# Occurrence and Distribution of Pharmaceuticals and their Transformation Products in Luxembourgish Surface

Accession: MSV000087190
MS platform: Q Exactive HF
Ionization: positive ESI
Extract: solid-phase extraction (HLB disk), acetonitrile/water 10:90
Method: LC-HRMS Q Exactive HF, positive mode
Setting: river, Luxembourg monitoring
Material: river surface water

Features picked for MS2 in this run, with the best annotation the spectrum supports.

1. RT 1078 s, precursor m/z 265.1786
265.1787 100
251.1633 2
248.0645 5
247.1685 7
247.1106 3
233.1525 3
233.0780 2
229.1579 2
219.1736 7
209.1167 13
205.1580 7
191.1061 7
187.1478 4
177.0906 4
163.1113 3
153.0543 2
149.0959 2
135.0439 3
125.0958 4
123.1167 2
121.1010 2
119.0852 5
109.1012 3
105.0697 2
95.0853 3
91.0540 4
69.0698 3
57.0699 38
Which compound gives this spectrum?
Ion formula C16H25O3+; adduct and structure open.
Peak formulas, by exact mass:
57.0699: C4H9+
69.0698: C5H9+
91.0540: C7H7+
95.0853: C7H11+
105.0697: C8H9+
109.1012: C8H13+
119.0852: C9H11+
121.1010: C9H13+
123.1167: C9H15+
125.0958: C8H13O+
135.0439: C8H7O2+
149.0959: C10H13O+
153.0543: C8H9O3+
163.1113: C11H15O+
177.0906: C11H13O2+ (C5H12O lost)
187.1478: C14H19+ (C2H6O3 lost)
191.1061: C12H15O2+ (C4H10O lost)
205.1580: C14H21O+ (C2H4O2 lost)
209.1167: C12H17O3+ (C4H8 lost)
219.1736: C15H23O+ (CH2O2 lost)
229.1579: C16H21O+ (2 H2O lost)
233.1525: C15H21O2+ (CH4O lost)
247.1685: C16H23O2+ (H2O lost)
251.1633: C15H23O3+ (CH2 lost)
265.1787: precursor

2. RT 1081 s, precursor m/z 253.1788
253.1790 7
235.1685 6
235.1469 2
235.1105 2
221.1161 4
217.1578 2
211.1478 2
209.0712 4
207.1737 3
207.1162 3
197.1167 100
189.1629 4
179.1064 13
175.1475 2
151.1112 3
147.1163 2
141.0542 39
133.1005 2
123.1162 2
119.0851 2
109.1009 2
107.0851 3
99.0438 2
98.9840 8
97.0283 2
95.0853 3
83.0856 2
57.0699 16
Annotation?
C15H25O3+; most likely C15H24O3 as [M+H]+. No structure assigned.
Peak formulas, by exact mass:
57.0699: C4H9+
141.0542: C7H9O3+
179.1064: C11H15O2+ (C4H10O lost)
197.1167: C11H17O3+ (C4H8 lost)
235.1685: C15H23O2+ (H2O lost)
253.1790: precursor

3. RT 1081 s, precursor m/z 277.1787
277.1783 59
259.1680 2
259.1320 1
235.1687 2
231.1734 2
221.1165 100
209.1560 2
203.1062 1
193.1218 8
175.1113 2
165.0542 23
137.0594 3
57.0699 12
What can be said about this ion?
Ion formula C17H25O3+; adduct and structure open.
Peak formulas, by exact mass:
57.0699: C4H9+
165.0542: C9H9O3+
193.1218: C12H17O2+ (C5H8O lost)
221.1165: C13H17O3+ (C4H8 lost)
277.1783: precursor

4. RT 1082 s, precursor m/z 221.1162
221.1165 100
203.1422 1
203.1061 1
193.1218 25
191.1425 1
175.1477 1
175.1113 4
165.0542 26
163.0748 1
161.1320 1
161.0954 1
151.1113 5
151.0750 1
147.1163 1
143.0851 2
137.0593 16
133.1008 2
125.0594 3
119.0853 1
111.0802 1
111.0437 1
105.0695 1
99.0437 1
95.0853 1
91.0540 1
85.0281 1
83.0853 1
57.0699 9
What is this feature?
Ion formula C13H17O3+; adduct and structure open.
Peak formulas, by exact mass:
57.0699: C4H9+
111.0802: C7H11O+
125.0594: C7H9O2+ (C6H8O lost)
133.1008: C10H13+ (C3H4O3 lost)
137.0593: C8H9O2+ (C5H8O lost)
143.0851: C11H11+ (C2H6O3 lost)
147.1163: C11H15+ (C2H2O3 lost)
151.1113: C10H15O+ (C3H2O2 lost)
163.0748: C10H11O2+ (C3H6O lost)
165.0542: C9H9O3+ (C4H8 lost)
175.1113: C12H15O+ (CH2O2 lost)
193.1218: C12H17O2+ (CO lost)
221.1165: precursor

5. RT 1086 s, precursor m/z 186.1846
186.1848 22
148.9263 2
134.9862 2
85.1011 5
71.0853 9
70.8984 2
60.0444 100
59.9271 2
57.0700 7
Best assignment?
C11H24NO+; most likely C11H23NO as [M+H]+. No structure assigned.
Peak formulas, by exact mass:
57.0700: C4H9+
60.0444: C2H6NO+
71.0853: C5H11+
85.1011: C6H13+
186.1848: precursor

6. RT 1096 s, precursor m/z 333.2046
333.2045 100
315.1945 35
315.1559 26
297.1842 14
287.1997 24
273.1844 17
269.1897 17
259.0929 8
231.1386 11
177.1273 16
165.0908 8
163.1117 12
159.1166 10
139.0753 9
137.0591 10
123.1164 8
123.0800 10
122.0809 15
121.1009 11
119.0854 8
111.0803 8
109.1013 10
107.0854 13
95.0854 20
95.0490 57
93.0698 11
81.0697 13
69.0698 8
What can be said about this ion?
Ion formula C20H29O4+; adduct and structure open.
Possible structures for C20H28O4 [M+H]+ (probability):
CC1CCC2(CO)C(C(=O)O)=CCCC2C1(C)CCc1ccoc1: 8%
CC1CC(O)C2(C)C(C(=O)O)=CCCC2C1(C)CCc1ccoc1: 7%
CC1CCC2(C)C(C(=O)O)=CCCC2C1(C)CCc1ccoc1O: 4%
not listed: 81%
Peak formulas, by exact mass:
69.0698: C5H9+
81.0697: C6H9+
93.0698: C7H9+
95.0490: C6H7O+
95.0854: C7H11+
107.0854: C8H11+
109.1013: C8H13+
111.0803: C7H11O+
119.0854: C9H11+
121.1009: C9H13+
123.0800: C8H11O+
123.1164: C9H15+
137.0591: C8H9O2+
139.0753: C8H11O2+
159.1166: C12H15+
163.1117: C11H15O+
165.0908: C10H13O2+
177.1273: C12H17O+
269.1897: C19H25O+ (CH2O2 + H2O lost)
273.1844: C18H25O2+ (C2H4O2 lost)
287.1997: C19H27O2+ (CH2O2 lost)
297.1842: C20H25O2+ (2 H2O lost)
315.1945: C20H27O3+ (H2O lost)
333.2045: precursor

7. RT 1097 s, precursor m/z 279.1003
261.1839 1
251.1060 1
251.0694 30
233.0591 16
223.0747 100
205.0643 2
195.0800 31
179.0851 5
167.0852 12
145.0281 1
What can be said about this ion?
C18H15O3+; most likely C18H14O3 as [M+H]+. No structure assigned.
Possible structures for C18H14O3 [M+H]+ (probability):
2-ethoxy-3-phenylnaphthalene-1,4-dione, CCOC1=C(c2ccccc2)C(=O)c2ccccc2C1=O: 34%
2-ethoxy-6-phenylnaphthalene-1,4-dione, CCOC1=CC(=O)c2cc(-c3ccccc3)ccc2C1=O: 12%
2-(4-ethoxyphenyl)naphthalene-1,4-dione, CCOc1ccc(C2=CC(=O)c3ccccc3C2=O)cc1: 5%
2-ethoxy-5-phenylnaphthalene-1,4-dione, CCOC1=CC(=O)c2c(cccc2-c2ccccc2)C1=O: 3%
not listed: 46%
Peak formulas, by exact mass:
167.0852: C13H11+
179.0851: C14H11+
195.0800: C14H11O+ (C4H4O2 lost)
223.0747: C15H11O2+ (C3H4O lost)
233.0591: C16H9O2+ (C2H6O lost)
251.0694: C16H11O3+ (C2H4 lost)

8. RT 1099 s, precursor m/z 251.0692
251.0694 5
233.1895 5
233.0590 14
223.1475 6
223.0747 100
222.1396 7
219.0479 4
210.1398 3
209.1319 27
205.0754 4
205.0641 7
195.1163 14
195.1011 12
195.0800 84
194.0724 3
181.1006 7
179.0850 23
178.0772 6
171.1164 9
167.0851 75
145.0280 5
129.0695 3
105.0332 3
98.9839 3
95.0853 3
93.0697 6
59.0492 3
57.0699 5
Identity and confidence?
C16H11O3+; most likely C16H10O3 as [M+H]+. No structure assigned.
Peak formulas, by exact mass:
145.0280: C9H5O2+
167.0851: C13H11+ (C3O3 lost)
179.0850: C14H11+ (C2O3 lost)
195.0800: C14H11O+ (C2O2 lost)
205.0641: C15H9O+ (CH2O2 lost)
223.0747: C15H11O2+ (CO lost)
233.0590: C16H9O2+ (H2O lost)
251.0694: precursor

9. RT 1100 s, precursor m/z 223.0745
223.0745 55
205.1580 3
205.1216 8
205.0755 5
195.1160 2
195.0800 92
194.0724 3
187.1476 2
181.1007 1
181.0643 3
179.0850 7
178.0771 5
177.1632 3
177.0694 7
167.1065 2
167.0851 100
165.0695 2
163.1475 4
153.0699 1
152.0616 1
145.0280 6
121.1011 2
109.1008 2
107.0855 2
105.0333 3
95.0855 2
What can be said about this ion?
Ion formula C15H11O2+; adduct and structure open.
Peak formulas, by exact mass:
145.0280: C9H5O2+ (C6H6 lost)
167.0851: C13H11+ (C2O2 lost)
177.0694: C14H9+ (CH2O2 lost)
179.0850: C14H11+ (CO2 lost)
195.0800: C14H11O+ (CO lost)
223.0745: precursor

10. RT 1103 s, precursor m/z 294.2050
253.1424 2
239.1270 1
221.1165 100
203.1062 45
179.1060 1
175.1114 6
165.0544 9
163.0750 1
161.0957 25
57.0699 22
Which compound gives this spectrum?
Ion formula C17H28NO3+; adduct and structure open.
Peak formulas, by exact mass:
57.0699: C4H9+
161.0957: C11H13O+
165.0544: C9H9O3+
175.1114: C12H15O+
221.1165: C13H17O3+ (C4H11N lost)

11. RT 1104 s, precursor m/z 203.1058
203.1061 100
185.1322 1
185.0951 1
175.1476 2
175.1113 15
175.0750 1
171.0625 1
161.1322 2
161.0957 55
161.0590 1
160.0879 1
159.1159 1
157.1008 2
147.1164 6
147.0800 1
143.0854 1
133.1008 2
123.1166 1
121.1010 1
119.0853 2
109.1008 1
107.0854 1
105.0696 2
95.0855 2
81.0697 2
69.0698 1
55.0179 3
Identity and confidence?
Ion formula C13H15O2+; adduct and structure open.
Peak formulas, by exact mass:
55.0179: C3H3O+
133.1008: C10H13+ (C3H2O2 lost)
147.1164: C11H15+ (C2O2 lost)
161.0957: C11H13O+ (C2H2O lost)
175.1113: C12H15O+ (CO lost)
203.1061: precursor

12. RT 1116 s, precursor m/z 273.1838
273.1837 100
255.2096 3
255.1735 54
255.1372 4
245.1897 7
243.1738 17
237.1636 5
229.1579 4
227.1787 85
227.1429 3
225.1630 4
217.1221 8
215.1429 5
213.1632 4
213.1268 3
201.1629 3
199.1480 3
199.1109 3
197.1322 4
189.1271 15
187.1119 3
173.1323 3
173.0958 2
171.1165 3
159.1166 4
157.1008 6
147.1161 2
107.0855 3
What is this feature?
Ion formula C18H25O2+; adduct and structure open.
Peak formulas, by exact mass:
157.1008: C12H13+
159.1166: C12H15+
189.1271: C13H17O+ (C5H8O lost)
197.1322: C15H17+ (C3H8O2 lost)
213.1632: C16H21+ (C2H4O2 lost)
215.1429: C15H19O+ (C3H6O lost)
217.1221: C14H17O2+ (C4H8 lost)
225.1630: C17H21+ (CH4O2 lost)
227.1787: C17H23+ (CH2O2 lost)
229.1579: C16H21O+ (C2H4O lost)
237.1636: C18H21+ (2 H2O lost)
243.1738: C17H23O+ (CH2O lost)
245.1897: C17H25O+ (CO lost)
255.1735: C18H23O+ (H2O lost)
273.1837: precursor
